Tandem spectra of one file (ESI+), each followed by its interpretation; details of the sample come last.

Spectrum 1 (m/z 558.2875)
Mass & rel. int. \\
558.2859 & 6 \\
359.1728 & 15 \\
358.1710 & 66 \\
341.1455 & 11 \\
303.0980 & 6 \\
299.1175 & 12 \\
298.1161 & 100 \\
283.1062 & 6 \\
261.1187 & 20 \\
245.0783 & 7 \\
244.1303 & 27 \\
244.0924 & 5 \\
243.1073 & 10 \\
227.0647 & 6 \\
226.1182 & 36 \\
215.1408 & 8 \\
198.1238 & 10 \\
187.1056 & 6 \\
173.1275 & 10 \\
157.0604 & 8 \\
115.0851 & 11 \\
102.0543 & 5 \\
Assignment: Ion C23H40N7O9+, likely [M+H]+ of C23H39N7O9; structure open. Retention time: 1.8 min.
Assigned peaks: 102.0543: C4H8NO2+; 115.0851: C5H11N2O+; 157.0604: C6H9N2O3+; 173.1275: C8H17N2O2+; 187.1056: C8H15N2O3+; 215.1408: C15H19O+; 226.1182: C10H16N3O3+; 261.1187: C9H17N4O5+; 283.1062: C16H15N2O3+; 341.1455: C14H21N4O6+; 358.1710: C14H24N5O6+; 558.2859: C23H40N7O9+ (precursor)

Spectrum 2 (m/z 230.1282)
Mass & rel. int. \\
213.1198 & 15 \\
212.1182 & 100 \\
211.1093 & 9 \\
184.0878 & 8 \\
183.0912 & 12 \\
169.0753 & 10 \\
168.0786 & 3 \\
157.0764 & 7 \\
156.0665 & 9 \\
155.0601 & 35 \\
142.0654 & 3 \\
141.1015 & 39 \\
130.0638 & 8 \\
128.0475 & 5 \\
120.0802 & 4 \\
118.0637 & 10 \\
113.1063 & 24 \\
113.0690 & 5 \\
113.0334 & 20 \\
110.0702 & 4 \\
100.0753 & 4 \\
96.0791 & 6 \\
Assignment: Formula C13H15N3O ([M+H]+), rings plus double bonds: 8. No structure assigned. Retention time: 1.8 min.
Assigned peaks: 96.0791: C6H10N+; 113.0690: C5H9N2O+; 118.0637: C8H8N+; 128.0475: C9H6N+; 130.0638: C9H8N+; 141.1015: C7H13N2O+; 155.0601: C10H7N2+; 157.0764: C10H9N2+; 169.0753: C11H9N2+; 183.0912: C12H11N2+; 212.1182: C13H14N3+

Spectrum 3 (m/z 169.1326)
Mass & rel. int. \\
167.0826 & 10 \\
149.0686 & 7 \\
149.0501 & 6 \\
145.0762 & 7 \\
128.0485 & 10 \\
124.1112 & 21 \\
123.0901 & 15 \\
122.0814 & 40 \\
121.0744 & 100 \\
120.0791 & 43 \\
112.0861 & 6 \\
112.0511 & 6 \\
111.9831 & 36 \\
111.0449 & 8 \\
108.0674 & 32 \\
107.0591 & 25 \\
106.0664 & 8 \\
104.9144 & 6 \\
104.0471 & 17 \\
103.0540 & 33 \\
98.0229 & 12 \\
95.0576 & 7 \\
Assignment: Ion formula C9H17N2O+; adduct and structure open. Possibly formed in the source. Retention time: 2.3 min.
Assigned peaks: 106.0664: C7H8N+; 107.0591: C6H7N2+; 121.0744: C7H9N2+; 123.0901: C7H11N2+; 124.1112: C8H14N+

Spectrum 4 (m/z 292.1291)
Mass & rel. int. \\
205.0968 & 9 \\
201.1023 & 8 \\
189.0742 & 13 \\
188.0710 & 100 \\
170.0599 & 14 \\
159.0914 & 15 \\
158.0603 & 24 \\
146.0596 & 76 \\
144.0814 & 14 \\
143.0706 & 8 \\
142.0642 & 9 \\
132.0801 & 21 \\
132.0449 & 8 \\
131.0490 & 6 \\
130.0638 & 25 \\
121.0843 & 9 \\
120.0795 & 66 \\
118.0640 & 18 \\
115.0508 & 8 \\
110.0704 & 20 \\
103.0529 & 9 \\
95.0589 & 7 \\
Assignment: Ion C14H18N3O4+, likely [M+H]+ of C14H17N3O4; structure open. Retention time: 2.3 min.
Assigned peaks: 95.0589: C5H7N2+; 103.0529: C8H7+; 110.0704: C5H8N3+; 115.0508: C4H7N2O2+; 118.0640: C8H8N+; 130.0638: C9H8N+; 131.0490: C9H7O+; 132.0449: C8H6NO+; 132.0801: C9H10N+; 142.0642: C10H8N+; 143.0706: C7H11O3+; 144.0814: C10H10N+; 146.0596: C9H8NO+; 158.0603: C10H8NO+; 159.0914: C10H11N2+; 170.0599: C11H8NO+; 188.0710: C11H10NO2+; 201.1023: C12H13N2O+; 205.0968: C11H13N2O2+
Structure candidates for C14H17N3O4 [M+H]+, most likely first: NC(CO)C(=O)NC(Cc1c[nH]c2ccccc12)C(=O)O: 0.10; something else: 0.90

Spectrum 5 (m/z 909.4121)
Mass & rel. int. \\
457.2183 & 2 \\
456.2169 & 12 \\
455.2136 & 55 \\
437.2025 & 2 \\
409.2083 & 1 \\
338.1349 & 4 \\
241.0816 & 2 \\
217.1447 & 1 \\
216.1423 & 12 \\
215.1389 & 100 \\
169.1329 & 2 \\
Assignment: Ion formula C40H61N8O16+; adduct and structure open. Retention time: 3.6 min.
Assigned peaks: 215.1389: C10H19N2O3+

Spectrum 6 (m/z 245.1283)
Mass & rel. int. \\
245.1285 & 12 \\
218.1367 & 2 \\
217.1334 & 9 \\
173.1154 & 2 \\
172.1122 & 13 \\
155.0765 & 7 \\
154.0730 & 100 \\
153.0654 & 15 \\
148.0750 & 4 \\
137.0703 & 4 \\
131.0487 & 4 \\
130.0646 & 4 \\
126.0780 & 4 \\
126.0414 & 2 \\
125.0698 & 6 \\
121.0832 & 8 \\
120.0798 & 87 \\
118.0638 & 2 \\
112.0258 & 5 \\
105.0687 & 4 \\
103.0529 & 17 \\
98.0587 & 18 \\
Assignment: Ion formula C14H17N2O2+; adduct and structure open. Class: Carboxylic acids and derivatives. Retention time: 4.6 min.
Assigned peaks: 98.0587: C5H8NO+; 103.0529: C8H7+; 125.0698: C6H9N2O+; 130.0646: C9H8N+; 137.0703: C7H9N2O+; 153.0654: C7H9N2O2+; 172.1122: C12H14N+; 217.1334: C13H17N2O+; 245.1285: C14H17N2O2+ (precursor)

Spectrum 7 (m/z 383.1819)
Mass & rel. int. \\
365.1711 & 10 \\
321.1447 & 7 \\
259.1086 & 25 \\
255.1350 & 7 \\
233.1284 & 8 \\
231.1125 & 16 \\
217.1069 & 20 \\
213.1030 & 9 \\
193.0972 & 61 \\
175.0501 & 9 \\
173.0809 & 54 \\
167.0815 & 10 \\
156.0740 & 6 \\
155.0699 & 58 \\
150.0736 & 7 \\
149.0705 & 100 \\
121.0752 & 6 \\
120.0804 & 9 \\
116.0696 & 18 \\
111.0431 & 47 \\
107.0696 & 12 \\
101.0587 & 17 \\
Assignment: Ion C18H27N2O7+, likely [M+H]+ of C18H26N2O7; structure open. Retention time: 5.1 min.
Assigned peaks: 101.0587: C5H9O2+; 107.0696: C4H11O3+; 111.0431: C6H7O2+; 116.0696: C5H10NO2+; 121.0752: C7H9N2+; 149.0705: C8H9N2O+; 155.0699: C8H11O3+; 167.0815: C8H11N2O2+; 173.0809: C8H13O4+; 175.0501: C9H7N2O2+; 193.0972: C10H13N2O2+; 217.1069: C10H17O5+; 231.1125: C13H15N2O2+; 233.1284: C13H17N2O2+; 321.1447: C16H21N2O5+; 365.1711: C18H25N2O6+

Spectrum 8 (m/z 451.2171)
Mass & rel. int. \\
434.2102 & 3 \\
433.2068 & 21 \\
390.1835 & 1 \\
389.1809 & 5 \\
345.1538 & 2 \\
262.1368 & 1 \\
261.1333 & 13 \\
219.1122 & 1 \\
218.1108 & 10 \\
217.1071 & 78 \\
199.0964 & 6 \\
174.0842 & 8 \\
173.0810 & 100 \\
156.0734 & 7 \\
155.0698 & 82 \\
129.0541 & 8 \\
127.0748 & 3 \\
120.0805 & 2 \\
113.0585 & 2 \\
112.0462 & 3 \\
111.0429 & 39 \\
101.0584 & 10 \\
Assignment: Ion C20H35O11+, likely [M+H]+ of C20H34O11; structure open. Retention time: 6.0 min.
Assigned peaks: 101.0584: C5H9O2+; 111.0429: C6H7O2+; 129.0541: C6H9O3+; 155.0698: C8H11O3+; 173.0810: C8H13O4+; 199.0964: C10H15O4+; 217.1071: C10H17O5+; 261.1333: C12H21O6+; 389.1809: C18H29O9+; 433.2068: C20H33O10+
Structure candidates for C20H34O11 [M+H]+, most likely first: O=C(O)CCCCC(=O)OCCOCCOC(=O)CCCCC(=O)OCCOCCO (in silico): 0.08; O=C(CCCCC(=O)OCCOCCOC(=O)CCCCC(=O)OCCO)OCCO (in silico): 0.06; something else: 0.86

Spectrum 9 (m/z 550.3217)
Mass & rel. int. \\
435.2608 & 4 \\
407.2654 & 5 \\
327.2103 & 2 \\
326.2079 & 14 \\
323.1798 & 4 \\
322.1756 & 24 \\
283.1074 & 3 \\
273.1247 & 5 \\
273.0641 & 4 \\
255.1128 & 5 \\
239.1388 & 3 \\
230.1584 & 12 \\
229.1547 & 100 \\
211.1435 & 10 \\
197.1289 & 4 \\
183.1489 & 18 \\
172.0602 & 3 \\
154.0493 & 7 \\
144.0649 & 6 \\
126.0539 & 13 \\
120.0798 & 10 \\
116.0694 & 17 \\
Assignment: Ion C27H44N5O7+, likely [M+H]+ of C27H43N5O7; structure open. Retention time: 6.2 min.
Assigned peaks: 116.0694: C5H10NO2+; 126.0539: C6H8NO2+; 144.0649: C6H10NO3+; 154.0493: C7H8NO3+; 183.1489: C10H19N2O+; 197.1289: C10H17N2O2+; 211.1435: C11H19N2O2+; 322.1756: C16H24N3O4+

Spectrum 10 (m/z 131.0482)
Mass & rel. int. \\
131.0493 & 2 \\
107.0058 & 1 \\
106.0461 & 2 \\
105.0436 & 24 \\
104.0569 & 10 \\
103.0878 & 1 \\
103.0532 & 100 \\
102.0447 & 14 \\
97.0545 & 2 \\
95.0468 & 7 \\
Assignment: Ion formula C9H7O+; adduct and structure open. Retention time: 6.2 min.
Assigned peaks: 103.0532: C8H7+; 131.0493: C9H7O+ (precursor)

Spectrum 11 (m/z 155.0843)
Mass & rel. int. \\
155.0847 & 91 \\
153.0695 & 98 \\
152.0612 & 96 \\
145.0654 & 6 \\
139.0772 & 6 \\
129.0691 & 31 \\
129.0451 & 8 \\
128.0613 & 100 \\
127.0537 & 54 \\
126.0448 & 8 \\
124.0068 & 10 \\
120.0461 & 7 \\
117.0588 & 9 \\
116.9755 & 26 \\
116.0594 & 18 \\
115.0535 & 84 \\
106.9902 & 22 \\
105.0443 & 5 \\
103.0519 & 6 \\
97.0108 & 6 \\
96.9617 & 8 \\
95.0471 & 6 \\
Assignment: Ion formula C12H11+; adduct and structure open. Retention time: 8.4 min.
Assigned peaks: 103.0519: C8H7+; 115.0535: C9H7+; 127.0537: C10H7+; 129.0691: C10H9+; 155.0847: C12H11+ (precursor)

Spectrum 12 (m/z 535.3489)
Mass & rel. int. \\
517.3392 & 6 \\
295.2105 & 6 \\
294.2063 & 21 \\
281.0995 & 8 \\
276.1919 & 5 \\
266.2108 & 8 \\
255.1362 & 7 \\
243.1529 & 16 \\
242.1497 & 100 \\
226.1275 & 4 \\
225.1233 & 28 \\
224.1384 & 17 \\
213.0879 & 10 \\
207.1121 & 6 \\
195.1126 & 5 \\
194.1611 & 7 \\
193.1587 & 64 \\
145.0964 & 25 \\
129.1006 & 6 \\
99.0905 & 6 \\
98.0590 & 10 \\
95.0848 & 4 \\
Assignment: Ion C28H47N4O6+, likely [M+H]+ of C28H46N4O6; structure open. Class: Carboxylic acids and derivatives. Retention time: 8.9 min.
Assigned peaks: 95.0848: C7H11+; 98.0590: C5H8NO+; 99.0905: C5H11N2+; 129.1006: C6H13N2O+; 145.0964: C6H13N2O2+; 193.1587: C13H21O+; 195.1126: C10H15N2O2+; 207.1121: C11H15N2O2+; 224.1384: C11H18N3O2+; 225.1233: C11H17N2O3+; 255.1362: C17H19O2+; 266.2108: C16H28NO2+; 294.2063: C17H28NO3+; 517.3392: C28H45N4O5+
Structure candidates for C28H46N4O6 [M+H]+, most likely first: Cepafungin I, CC(C)CCCCCC=CC=CC(=O)NC(C(=O)NC1CC(O)CCNC(=O)C=CC(C)NC1=O)C(C)O: 0.12; CCCCCCCCC=CC=CC(=O)NC(C(=O)NC1CC(O)CCNC(=O)C=CC(C)NC1=O)C(C)O (in silico): 0.03; something else: 0.85

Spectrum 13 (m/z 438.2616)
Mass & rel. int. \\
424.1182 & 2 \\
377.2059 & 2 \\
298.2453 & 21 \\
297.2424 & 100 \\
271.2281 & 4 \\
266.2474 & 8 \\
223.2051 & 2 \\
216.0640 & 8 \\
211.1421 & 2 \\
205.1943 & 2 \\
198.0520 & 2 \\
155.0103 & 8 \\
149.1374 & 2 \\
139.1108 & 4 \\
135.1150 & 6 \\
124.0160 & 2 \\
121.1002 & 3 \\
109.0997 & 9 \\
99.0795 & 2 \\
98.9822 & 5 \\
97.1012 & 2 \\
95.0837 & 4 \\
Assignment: Ion formula C20H41NO7P+; adduct and structure open. Retention time: 9.3 min.
Assigned peaks: 95.0837: C7H11+; 98.9822: H4O4P+; 109.0997: C8H13+; 135.1150: C10H15+; 266.2474: C17H32NO+; 297.2424: C18H33O3+

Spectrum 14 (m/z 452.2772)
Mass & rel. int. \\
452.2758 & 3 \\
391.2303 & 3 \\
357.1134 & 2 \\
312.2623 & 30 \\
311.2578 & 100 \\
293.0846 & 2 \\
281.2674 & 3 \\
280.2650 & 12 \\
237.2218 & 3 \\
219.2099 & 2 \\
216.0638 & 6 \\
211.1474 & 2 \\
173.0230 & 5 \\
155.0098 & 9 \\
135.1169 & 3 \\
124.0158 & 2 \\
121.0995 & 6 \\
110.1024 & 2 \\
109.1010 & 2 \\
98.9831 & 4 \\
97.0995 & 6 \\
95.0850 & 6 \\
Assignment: Lipid LPE 16:1 (C21H42NO7P, [M+H]+); chains and positions are not fixed. Retention time: 9.8 min.
Assigned peaks: 95.0850: C7H11+; 97.0995: C7H13+; 98.9831: H4O4P+; 121.0995: C9H13+; 155.0098: C3H8O5P+; 280.2650: C18H34NO+; 311.2578: C19H35O3+; 452.2758: C21H43NO7P+ (precursor)

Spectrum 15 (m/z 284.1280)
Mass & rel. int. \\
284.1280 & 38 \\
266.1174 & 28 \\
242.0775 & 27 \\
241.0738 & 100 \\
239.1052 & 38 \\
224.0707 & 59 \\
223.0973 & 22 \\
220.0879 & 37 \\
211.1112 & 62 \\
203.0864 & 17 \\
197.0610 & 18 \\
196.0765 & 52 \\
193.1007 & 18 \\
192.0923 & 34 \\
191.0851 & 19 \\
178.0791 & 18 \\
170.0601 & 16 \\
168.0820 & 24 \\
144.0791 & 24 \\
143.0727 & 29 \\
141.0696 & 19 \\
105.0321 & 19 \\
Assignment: Formula only (level 4): C17H17NO3, [M+H]+. Retention time: 10.2 min.
Assigned peaks: 105.0321: C7H5O+; 141.0696: C11H9+; 144.0791: C10H10N+; 170.0601: C11H8NO+; 191.0851: C15H11+; 193.1007: C15H13+; 196.0765: C13H10NO+; 203.0864: C16H11+; 211.1112: C15H15O+; 224.0707: C14H10NO2+; 239.1052: C16H15O2+; 266.1174: C17H16NO2+; 284.1280: C17H18NO3+ (precursor)

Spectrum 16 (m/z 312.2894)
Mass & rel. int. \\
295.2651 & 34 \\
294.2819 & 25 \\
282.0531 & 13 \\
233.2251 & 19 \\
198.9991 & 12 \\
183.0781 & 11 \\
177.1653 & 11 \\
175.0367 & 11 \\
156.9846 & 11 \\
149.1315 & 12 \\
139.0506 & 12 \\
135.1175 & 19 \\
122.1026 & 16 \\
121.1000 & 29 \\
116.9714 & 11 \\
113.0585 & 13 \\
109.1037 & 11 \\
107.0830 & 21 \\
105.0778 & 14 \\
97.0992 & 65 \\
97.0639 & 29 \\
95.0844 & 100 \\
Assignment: Ion formula C19H38NO2+; adduct and structure open. Retention time: 11.6 min.
Assigned peaks: 95.0844: C7H11+; 97.0639: C6H9O+; 97.0992: C7H13+; 107.0830: C8H11+; 113.0585: C6H9O2+; 121.1000: C9H13+; 135.1175: C10H15+; 149.1315: C11H17+; 233.2251: C17H29+

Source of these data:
Species: Photorhabdus or Xenorhabdus
Mass spectrometer: impact
Preparation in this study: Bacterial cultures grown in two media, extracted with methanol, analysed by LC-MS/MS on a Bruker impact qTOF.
Method: Bruker impact qTOF LC-MS/MS
Extract: methanol
Material: bacterial culture extract
Data set: PhotoXeno Thai screen
